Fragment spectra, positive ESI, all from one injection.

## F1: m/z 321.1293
86.0602: 10 [C4H8NO+]; 88.0395: 8 [C3H6NO2+]; 100.0757: 3; 102.0551: 14 [C4H8NO2+]; 114.0551: 8 [C5H8NO2+]; 128.0707: 10 [C6H10NO2+ (C6H11NO6 lost)]; 146.0814: 31 [C6H12NO3+ (C6H9NO5 lost)]; 174.0763: 100 [C7H12NO4+ (C5H9NO4 lost)]; 321.1314: 6 [C12H21N2O8+ (precursor)]
-> Likely formula C12H20N2O8 ([M+H]+, ion C12H21N2O8+). Likely class: Carboxylic acids and derivatives. It comes off at 66 s.
Chance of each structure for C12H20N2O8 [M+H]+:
COC(=O)CN(CCN(CC(=O)O)CC(=O)OC)CC(=O)O: 0.15
CC(C(=O)O)N(CCN(CC(=O)O)C(C)C(=O)O)CC(=O)O: 0.07
O=C(O)CCN(CCN(CCC(=O)O)CC(=O)O)CC(=O)O: 0.04
not listed: 0.74

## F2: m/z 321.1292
86.0602: 11 [C4H8NO+]; 88.0394: 8 [C3H6NO2+]; 100.0757: 3; 102.0550: 15 [C4H8NO2+]; 114.0550: 9 [C5H8NO2+]; 116.0707: 2; 128.0706: 10 [C6H10NO2+ (C6H11NO6 lost)]; 146.0813: 32 [C6H12NO3+ (C6H9NO5 lost)]; 174.0763: 100 [C7H12NO4+ (C5H9NO4 lost)]; 321.1296: 8 [C12H21N2O8+ (precursor)]
-> Likely formula C12H20N2O8 ([M+H]+, ion C12H21N2O8+). Likely class: Carboxylic acids and derivatives. It comes off at 72 s.
Chance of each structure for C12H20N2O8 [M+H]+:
COC(=O)CN(CCN(CC(=O)O)CC(=O)OC)CC(=O)O: 0.15
CC(C(=O)O)N(CCN(CC(=O)O)C(C)C(=O)O)CC(=O)O: 0.07
O=C(O)CCN(CCN(CCC(=O)O)CC(=O)O)CC(=O)O: 0.04
not listed: 0.74

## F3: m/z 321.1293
86.0602: 11 [C4H8NO+]; 88.0395: 8 [C3H6NO2+]; 100.0758: 3; 102.0551: 15 [C4H8NO2+]; 114.0551: 10 [C5H8NO2+]; 116.0707: 2; 128.0707: 12 [C6H10NO2+ (C6H11NO6 lost)]; 146.0813: 33 [C6H12NO3+ (C6H9NO5 lost)]; 174.0764: 100 [C7H12NO4+ (C5H9NO4 lost)]; 277.1302: 3
-> Likely formula C12H20N2O8 ([M+H]+, ion C12H21N2O8+). Likely class: Carboxylic acids and derivatives. It comes off at 60 s.
Chance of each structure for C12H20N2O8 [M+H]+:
COC(=O)CN(CCN(CC(=O)O)CC(=O)OC)CC(=O)O: 0.15
CC(C(=O)O)N(CCN(CC(=O)O)C(C)C(=O)O)CC(=O)O: 0.07
O=C(O)CCN(CCN(CCC(=O)O)CC(=O)O)CC(=O)O: 0.04
not listed: 0.74

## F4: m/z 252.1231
81.0450: 1; 83.0493: 2 [C5H7O+ (C8H11NO3 lost)]; 88.0396: 1; 89.0233: 1 [C3H5O3+ (C10H13NO lost)]; 108.0810: 1; 111.0441: 9 [C6H7O2+ (C7H11NO2 lost)]; 117.0554: 1; 122.0715: 1; 124.0758: 23 [C7H10NO+ (C6H8O3 lost)]; 136.0618: 4; 150.0554: 1; 188.1066: 1; 192.1021: 2 [C11H14NO2+ (C2H4O2 lost)]; 192.1389: 1; 202.0498: 1; 206.1181: 1 [C12H16NO2+ (CH2O2 lost)]; 220.0976: 1; 224.1582: 2; 234.0764: 1; 234.1125: 5 [C13H16NO3+ (H2O lost)]; 234.1495: 1; 252.1233: 100 [C13H18NO4+ (precursor)]
-> Likely formula C13H17NO4 ([M+H]+, ion C13H18NO4+). It comes off at 69 s.

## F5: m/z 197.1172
81.0703: 3 [C6H9+ (C5H8O3 lost)]; 91.0543: 4 [C7H7+ (C4H10O3 lost)]; 93.0700: 9 [C7H9+ (C4H8O3 lost)]; 95.0493: 7 [C6H7O+ (C5H10O2 lost)]; 95.0855: 3 [C7H11+ (C4H6O3 lost)]; 105.0699: 8 [C8H9+ (C3H8O3 lost)]; 107.0856: 38 [C8H11+ (C3H6O3 lost)]; 109.0649: 4 [C7H9O+ (C4H8O2 lost)]; 109.1014: 5 [C8H13+ (C3H4O3 lost)]; 119.0861: 5 [C9H11+ (C2H6O3 lost)]; 121.0649: 5 [C8H9O+ (C3H8O2 lost)]; 123.0443: 3 [C7H7O2+ (C4H10O lost)]; 123.0806: 3 [C8H11O+ (C3H6O2 lost)]; 133.1013: 38 [C10H13+ (CH2O2 + H2O lost)]; 135.1170: 58 [C10H15+ (CH2O3 lost)]; 137.0960: 5 [C9H13O+ (C2H4O2 lost)]; 138.0659: 3; 141.0547: 3; 151.1117: 6 [C10H15O+ (CH2O2 lost)]; 161.0963: 28 [C11H13O+ (2 H2O lost)]; 179.1069: 100 [C11H15O2+ (H2O lost)]; 197.1174: 80 [C11H17O3+ (precursor)]
-> Level 2: Loliolide | C11H16O3 | [M+H]+ | CC1(C)CC(O)CC2(C)OC(=O)C=C12. (Organoheterocyclic compounds > Benzofurans). It comes off at 13 s.

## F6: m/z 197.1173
91.0543: 6 [C7H7+ (C4H10O3 lost)]; 93.0700: 13 [C7H9+ (C4H8O3 lost)]; 95.0493: 6 [C6H7O+ (C5H10O2 lost)]; 105.0700: 7 [C8H9+ (C3H8O3 lost)]; 107.0856: 38 [C8H11+ (C3H6O3 lost)]; 109.0650: 5 [C7H9O+ (C4H8O2 lost)]; 109.1014: 5 [C8H13+ (C3H4O3 lost)]; 119.0857: 5 [C9H11+ (C2H6O3 lost)]; 121.0646: 4 [C8H9O+ (C3H8O2 lost)]; 123.0441: 4 [C7H7O2+ (C4H10O lost)]; 133.1013: 41 [C10H13+ (CH2O2 + H2O lost)]; 135.1169: 54 [C10H15+ (CH2O3 lost)]; 137.0599: 5 [C8H9O2+ (C3H8O lost)]; 137.0962: 6 [C9H13O+ (C2H4O2 lost)]; 138.0663: 37; 151.0758: 3 [C9H11O2+ (C2H6O lost)]; 151.1121: 7 [C10H15O+ (CH2O2 lost)]; 161.0963: 32 [C11H13O+ (2 H2O lost)]; 165.0659: 7; 179.0840: 8; 179.1068: 100 [C11H15O2+ (H2O lost)]; 197.1156: 68 [C11H17O3+ (precursor)]
-> Level 2: Loliolide | C11H16O3 | [M+H]+ | CC1(C)CC(O)CC2(C)OC(=O)C=C12. Compound class: Benzofurans. It comes off at 75 s.

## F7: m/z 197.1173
91.0544: 4 [C7H7+ (C4H10O3 lost)]; 93.0701: 10 [C7H9+ (C4H8O3 lost)]; 95.0493: 7 [C6H7O+ (C5H10O2 lost)]; 95.0855: 3 [C7H11+ (C4H6O3 lost)]; 105.0701: 7 [C8H9+ (C3H8O3 lost)]; 107.0857: 35 [C8H11+ (C3H6O3 lost)]; 109.0649: 5 [C7H9O+ (C4H8O2 lost)]; 109.1012: 5 [C8H13+ (C3H4O3 lost)]; 119.0856: 5 [C9H11+ (C2H6O3 lost)]; 121.0649: 4 [C8H9O+ (C3H8O2 lost)]; 123.0809: 4 [C8H11O+ (C3H6O2 lost)]; 123.1165: 3 [C9H15+ (C2H2O3 lost)]; 133.1013: 36 [C10H13+ (CH2O2 + H2O lost)]; 135.1170: 56 [C10H15+ (CH2O3 lost)]; 137.0598: 4 [C8H9O2+ (C3H8O lost)]; 137.0965: 7 [C9H13O+ (C2H4O2 lost)]; 141.0549: 4; 151.0756: 3 [C9H11O2+ (C2H6O lost)]; 151.1120: 7 [C10H15O+ (CH2O2 lost)]; 161.0965: 31 [C11H13O+ (2 H2O lost)]; 179.1069: 100 [C11H15O2+ (H2O lost)]; 197.1174: 81 [C11H17O3+ (precursor)]
-> Level 2: Loliolide | C11H16O3 | [M+H]+ | C1C(O)CC2(C)OC(=O)C=C2C1(C)C. Compound class: Benzofurans. It comes off at 19 s.

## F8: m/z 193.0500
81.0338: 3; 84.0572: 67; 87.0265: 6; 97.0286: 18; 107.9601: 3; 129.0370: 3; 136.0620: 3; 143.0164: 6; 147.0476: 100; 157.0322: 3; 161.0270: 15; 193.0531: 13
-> Unassigned. It comes off at 57 s.

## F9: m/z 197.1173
81.0700: 4 [C6H9+ (C5H8O3 lost)]; 93.0699: 10 [C7H9+ (C4H8O3 lost)]; 95.0493: 6 [C6H7O+ (C5H10O2 lost)]; 95.0856: 3 [C7H11+ (C4H6O3 lost)]; 105.0699: 8 [C8H9+ (C3H8O3 lost)]; 107.0856: 35 [C8H11+ (C3H6O3 lost)]; 109.0650: 4 [C7H9O+ (C4H8O2 lost)]; 109.1011: 6 [C8H13+ (C3H4O3 lost)]; 119.0854: 5 [C9H11+ (C2H6O3 lost)]; 121.0648: 4 [C8H9O+ (C3H8O2 lost)]; 123.0438: 3 [C7H7O2+ (C4H10O lost)]; 123.0804: 3 [C8H11O+ (C3H6O2 lost)]; 133.1014: 34 [C10H13+ (CH2O2 + H2O lost)]; 135.1169: 51 [C10H15+ (CH2O3 lost)]; 137.0597: 4 [C8H9O2+ (C3H8O lost)]; 137.0965: 7 [C9H13O+ (C2H4O2 lost)]; 138.0660: 3; 141.0548: 6; 151.1118: 7 [C10H15O+ (CH2O2 lost)]; 161.0965: 31 [C11H13O+ (2 H2O lost)]; 179.1069: 100 [C11H15O2+ (H2O lost)]; 197.1173: 80 [C11H17O3+ (precursor)]
-> [M+H]+ of Loliolide (C11H16O3); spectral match. CC1(C)CC(O)CC2(C)OC(=O)C=C12. Compound class: Benzofurans. It comes off at 3 s.

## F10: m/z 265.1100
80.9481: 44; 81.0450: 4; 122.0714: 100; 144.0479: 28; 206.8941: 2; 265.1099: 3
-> No annotation. It comes off at 36 s.

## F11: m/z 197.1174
91.0542: 3 [C7H7+ (C4H10O3 lost)]; 93.0701: 11 [C7H9+ (C4H8O3 lost)]; 95.0492: 6 [C6H7O+ (C5H10O2 lost)]; 105.0700: 7 [C8H9+ (C3H8O3 lost)]; 107.0856: 40 [C8H11+ (C3H6O3 lost)]; 109.0651: 5 [C7H9O+ (C4H8O2 lost)]; 109.1012: 4 [C8H13+ (C3H4O3 lost)]; 119.0855: 5 [C9H11+ (C2H6O3 lost)]; 121.0646: 4 [C8H9O+ (C3H8O2 lost)]; 123.0441: 4 [C7H7O2+ (C4H10O lost)]; 133.1013: 35 [C10H13+ (CH2O2 + H2O lost)]; 135.1170: 50 [C10H15+ (CH2O3 lost)]; 137.0599: 3 [C8H9O2+ (C3H8O lost)]; 137.0963: 5 [C9H13O+ (C2H4O2 lost)]; 138.0663: 54; 141.0552: 4; 151.0870: 3; 151.1120: 4 [C10H15O+ (CH2O2 lost)]; 161.0964: 27 [C11H13O+ (2 H2O lost)]; 179.0841: 5; 179.1068: 100 [C11H15O2+ (H2O lost)]; 197.1175: 60 [C11H17O3+ (precursor)]
-> Putatively Loliolide (C11H16O3, [M+H]+): CC1(C)CC(O)CC2(C)OC(=O)C=C12. (Benzofurans). It comes off at 69 s.

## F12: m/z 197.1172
81.0701: 3 [C6H9+ (C5H8O3 lost)]; 91.0542: 4 [C7H7+ (C4H10O3 lost)]; 93.0700: 10 [C7H9+ (C4H8O3 lost)]; 95.0493: 7 [C6H7O+ (C5H10O2 lost)]; 95.0855: 4 [C7H11+ (C4H6O3 lost)]; 105.0700: 7 [C8H9+ (C3H8O3 lost)]; 107.0856: 34 [C8H11+ (C3H6O3 lost)]; 109.0647: 3 [C7H9O+ (C4H8O2 lost)]; 109.1013: 7 [C8H13+ (C3H4O3 lost)]; 119.0856: 4 [C9H11+ (C2H6O3 lost)]; 121.0648: 4 [C8H9O+ (C3H8O2 lost)]; 123.0439: 3 [C7H7O2+ (C4H10O lost)]; 123.1169: 3 [C9H15+ (C2H2O3 lost)]; 133.1013: 36 [C10H13+ (CH2O2 + H2O lost)]; 135.1169: 50 [C10H15+ (CH2O3 lost)]; 137.0960: 6 [C9H13O+ (C2H4O2 lost)]; 138.0661: 3; 141.0546: 4; 151.1118: 6 [C10H15O+ (CH2O2 lost)]; 161.0963: 31 [C11H13O+ (2 H2O lost)]; 179.1068: 100 [C11H15O2+ (H2O lost)]; 197.1172: 77 [C11H17O3+ (precursor)]
-> Level 2: Loliolide | C11H16O3 | [M+H]+ | CC1(C)CC(O)CC2(C)OC(=O)C=C12. Class: Organoheterocyclic compounds > Benzofurans. It comes off at 8 s.

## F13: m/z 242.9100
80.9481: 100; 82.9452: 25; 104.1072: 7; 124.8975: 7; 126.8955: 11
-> Unassigned. It comes off at 37 s.

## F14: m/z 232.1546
85.0286: 100 [C4H5O2+ (C7H17NO2 lost)]; 99.0441: 8 [C5H7O2+ (C6H15NO2 lost)]; 144.1021: 3; 173.0811: 18 [C8H13O4+ (C3H9N lost)]; 232.1543: 48 [C11H22NO4+ (precursor)]
-> [M+H]+ of CAR 4:0, C11H21NO4 (rule-based lipid annotation). It comes off at 68 s.

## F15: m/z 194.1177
88.0394: 1; 107.0493: 3 [C7H7O+ (C4H9NO lost)]; 108.9614: 1; 120.0808: 2 [C8H10N+ (C3H6O2 lost)]; 121.0886: 1; 135.0442: 36 [C8H7O2+ (C3H9N lost)]; 135.0913: 1; 148.0232: 1; 148.0757: 2 [C9H10NO+ (C2H6O lost)]; 150.0554: 2 [C8H8NO2+ (C3H8 lost)]; 166.0727: 12; 167.0567: 3; 170.9726: 1; 176.0709: 2; 176.1073: 4 [C11H14NO+ (H2O lost)]; 179.0944: 2; 194.1178: 100 [C11H16NO2+ (precursor)]
-> The ion is C11H16NO2+. It comes off at 76 s.

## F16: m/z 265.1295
81.0449: 5 [C4H5N2+ (C8H12N2O3 lost)]; 99.0441: 9 [C5H7O2+ (C7H10N4O lost)]; 122.0714: 19 [C6H8N3+ (C6H9NO3 lost)]; 123.0791: 5; 139.0979: 19 [C6H11N4+ (C6H6O3 lost)]; 150.0664: 3; 167.0929: 100 [C7H11N4O+ (C5H6O2 lost)]; 174.1027: 3; 202.0976: 12 [C11H12N3O+ (CH5NO2 lost)]; 219.1245: 4; 237.1349: 7 [C11H17N4O2+ (CO lost)]; 247.1191: 18 [C12H15N4O2+ (H2O lost)]; 265.1297: 76 [C12H17N4O3+ (precursor)]
-> The ion is C12H17N4O3+. It comes off at 71 s.

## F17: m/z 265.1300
81.0450: 5 [C4H5N2+ (C8H12N2O3 lost)]; 99.0442: 12 [C5H7O2+ (C7H10N4O lost)]; 122.0714: 33 [C6H8N3+ (C6H9NO3 lost)]; 123.0791: 2; 139.0980: 12 [C6H11N4+ (C6H6O3 lost)]; 150.0666: 6 [C7H8N3O+ (C5H9NO2 lost)]; 160.0874: 2; 167.0930: 100 [C7H11N4O+ (C5H6O2 lost)]; 174.1029: 5 [C10H12N3+ (C2H5NO3 lost)]; 184.0873: 3; 202.0977: 25 [C11H12N3O+ (CH5NO2 lost)]; 219.1244: 7 [C11H15N4O+ (CH2O2 lost)]; 237.1352: 10 [C11H17N4O2+ (CO lost)]; 247.1192: 36 [C12H15N4O2+ (H2O lost)]; 265.1300: 83 [C12H17N4O3+ (precursor)]
-> Likely formula C12H16N4O3 ([M+H]+, ion C12H17N4O3+). It comes off at 59 s.

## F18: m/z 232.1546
85.0286: 100 [C4H5O2+ (C7H17NO2 lost)]; 99.0442: 7 [C5H7O2+ (C6H15NO2 lost)]; 144.1022: 3; 173.0811: 20 [C8H13O4+ (C3H9N lost)]; 232.1550: 44 [C11H22NO4+ (precursor)]
-> Fragments are those of a acylcarnitine. Mass fits CAR 4:0, C11H21NO4, as [M+H]+. It comes off at 74 s.

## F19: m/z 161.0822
79.0294: 11 [C4H3N2+ (C4H6N2 lost)]; 80.0499: 4; 92.0497: 10 [C6H6N+ (C2H3N3 lost)]; 93.0449: 65 [C5H5N2+ (C3H4N2 lost)]; 94.0401: 4 [C4H4N3+ (C4H5N lost)]; 94.0526: 3; 95.0605: 18 [C5H7N2+ (C3H2N2 lost)]; 96.0445: 25; 105.0450: 3; 107.0603: 6 [C6H7N2+ (C2H2N2 lost)]; 108.0558: 8 [C5H6N3+ (C3H3N lost)]; 111.0554: 10; 119.0604: 20 [C7H7N2+ (CH2N2 lost)]; 120.0558: 93 [C6H6N3+ (C2H3N lost)]; 121.0635: 27 [C6H7N3+•]; 134.0715: 18 [C7H8N3+ (HCN lost)]; 136.0505: 5; 144.0561: 3; 161.0826: 100 [C8H9N4+ (precursor)]
-> The ion is C8H9N4+. It comes off at 29 s.

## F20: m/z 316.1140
84.0559: 18 [C3H6N3+]; 85.0286: 2; 128.0456: 4 [C4H6N3O2+ (C8H12O5 lost)]; 133.0494: 3; 138.0661: 13 [C6H8N3O+ (C6H10O6 lost)]; 166.0614: 100 [C7H8N3O2+ (C5H10O5 lost)]; 184.0719: 99 [C7H10N3O3+ (C5H8O4 lost)]; 270.0972: 2; 280.0918: 3; 298.1635: 3; 316.1122: 6 [C12H18N3O7+ (precursor)]
-> Best formula C12H17N3O7 as [M+H]+; not identified further. It comes off at 71 s.

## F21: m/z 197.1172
81.0701: 3 [C6H9+ (C5H8O3 lost)]; 91.0543: 4 [C7H7+ (C4H10O3 lost)]; 93.0700: 11 [C7H9+ (C4H8O3 lost)]; 95.0493: 5 [C6H7O+ (C5H10O2 lost)]; 95.0856: 4 [C7H11+ (C4H6O3 lost)]; 105.0698: 6 [C8H9+ (C3H8O3 lost)]; 107.0857: 36 [C8H11+ (C3H6O3 lost)]; 109.0649: 4 [C7H9O+ (C4H8O2 lost)]; 109.1012: 5 [C8H13+ (C3H4O3 lost)]; 119.0857: 4 [C9H11+ (C2H6O3 lost)]; 121.0647: 3 [C8H9O+ (C3H8O2 lost)]; 123.0804: 4 [C8H11O+ (C3H6O2 lost)]; 133.1014: 34 [C10H13+ (CH2O2 + H2O lost)]; 135.1169: 54 [C10H15+ (CH2O3 lost)]; 137.0601: 4 [C8H9O2+ (C3H8O lost)]; 137.0966: 6 [C9H13O+ (C2H4O2 lost)]; 141.0548: 4; 151.1120: 7 [C10H15O+ (CH2O2 lost)]; 161.0963: 25 [C11H13O+ (2 H2O lost)]; 179.1070: 100 [C11H15O2+ (H2O lost)]; 197.1174: 76 [C11H17O3+ (precursor)]
-> [M+H]+ of Loliolide (C11H16O3); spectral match. CC1(C)CC(O)CC2(C)OC(=O)C=C12. Compound class: Organoheterocyclic compounds > Benzofurans. It comes off at 24 s.

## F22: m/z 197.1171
91.0542: 5 [C7H7+ (C4H10O3 lost)]; 93.0700: 11 [C7H9+ (C4H8O3 lost)]; 95.0491: 3 [C6H7O+ (C5H10O2 lost)]; 95.0855: 7 [C7H11+ (C4H6O3 lost)]; 105.0700: 8 [C8H9+ (C3H8O3 lost)]; 107.0856: 36 [C8H11+ (C3H6O3 lost)]; 109.1011: 8 [C8H13+ (C3H4O3 lost)]; 119.0853: 5 [C9H11+ (C2H6O3 lost)]; 123.9885: 6; 127.9794: 7; 132.9584: 5; 133.1012: 39 [C10H13+ (CH2O2 + H2O lost)]; 135.1170: 50 [C10H15+ (CH2O3 lost)]; 137.0600: 5 [C8H9O2+ (C3H8O lost)]; 137.0960: 8 [C9H13O+ (C2H4O2 lost)]; 141.0546: 5; 150.9606: 3; 151.1120: 7 [C10H15O+ (CH2O2 lost)]; 153.0369: 11; 161.0966: 27 [C11H13O+ (2 H2O lost)]; 179.1068: 100 [C11H15O2+ (H2O lost)]; 197.1172: 91 [C11H17O3+ (precursor)]
-> Level 2: Loliolide | C11H16O3 | [M+H]+ | CC1(C)CC(O)CC2(C)OC(=O)C=C12. Belongs to Organoheterocyclic compounds / Benzofurans. It comes off at 29 s.

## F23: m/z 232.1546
85.0286: 100 [C4H5O2+ (C7H17NO2 lost)]; 99.0442: 9 [C5H7O2+ (C6H15NO2 lost)]; 144.1021: 3; 173.0811: 18 [C8H13O4+ (C3H9N lost)]; 232.1544: 46 [C11H22NO4+ (precursor)]
-> The ion is C11H22NO4+. It comes off at 43 s.

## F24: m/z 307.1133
76.0396: 4 [C2H6NO2+]; 84.0446: 20 [C4H6NO+]; 86.0602: 16 [C4H8NO+]; 88.0395: 11 [C3H6NO2+]; 102.0552: 15 [C4H8NO2+]; 114.0551: 17 [C5H8NO2+ (C6H11NO6 lost)]; 128.0708: 7 [C6H10NO2+ (C5H9NO6 lost)]; 130.0500: 18 [C5H8NO3+ (C6H11NO5 lost)]; 131.0451: 2; 132.0656: 62 [C5H10NO3+ (C6H9NO5 lost)]; 142.9386: 4; 146.0813: 29 [C6H12NO3+ (C5H7NO5 lost)]; 160.0607: 98 [C6H10NO4+ (C5H9NO4 lost)]; 174.0763: 100 [C7H12NO4+ (C4H7NO4 lost)]; 177.0331: 4; 231.0440: 10; 235.0202: 4; 261.1091: 4 [C10H17N2O6+ (CH2O2 lost)]; 307.1121: 17 [C11H19N2O8+ (precursor)]
-> Likely formula C11H18N2O8 ([M+H]+, ion C11H19N2O8+). Likely class: Carboxylic acids and derivatives. It comes off at 47 s.
Chance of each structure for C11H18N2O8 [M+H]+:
CC(C(=O)O)N(CCN(CC(=O)O)CC(=O)O)CC(=O)O: 0.14
COC(=O)CN(CCN(CC(=O)O)CC(=O)O)CC(=O)O (in silico): 0.04
CC(CN(CC(=O)O)CC(=O)O)N(CC(=O)O)CC(=O)O: 0.03
not listed: 0.79

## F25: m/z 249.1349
81.0448: 3 [C4H5N2+ (C8H12N2O2 lost)]; 90.0552: 1 [C3H8NO2+ (C9H9N3 lost)]; 100.0762: 1; 109.0762: 6 [C6H9N2+ (C6H8N2O2 lost)]; 122.0715: 7 [C6H8N3+ (C6H9NO2 lost)]; 123.0792: 11 [C6H9N3+•]; 124.0870: 2 [C6H10N3+ (C6H7NO2 lost)]; 137.0833: 1 [C6H9N4+ (C6H8O2 lost)]; 162.1030: 1 [C9H12N3+ (C3H5NO2 lost)]; 165.0777: 1 [C7H9N4O+ (C5H8O lost)]; 165.1136: 1 [C8H13N4+ (C4H4O2 lost)]; 174.1034: 2 [C10H12N3+ (C2H5NO2 lost)]; 176.0820: 1 [C9H10N3O+ (C3H7NO lost)]; 178.0980: 1 [C9H12N3O+ (C3H5NO lost)]; 190.0981: 2 [C10H12N3O+ (C2H5NO lost)]; 203.0492: 2; 203.1297: 1 [C11H15N4+ (CH2O2 lost)]; 204.1138: 4 [C11H14N3O+ (CH3NO lost)]; 219.1245: 15 [C11H15N4O+ (CH2O lost)]; 221.1400: 8; 231.1246: 2 [C12H15N4O+ (H2O lost)]; 249.1353: 100 [C12H17N4O2+ (precursor)]
-> Ion formula probably C12H17N4O2+. It comes off at 63 s.

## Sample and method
Source: Pseudo-nitzschia delicatissima
Instrument: Q-Exactive
Extract: unfiltered
Material: culture dissolved organic matter
Data set: Pseudonitzschia Metabolomes
Repository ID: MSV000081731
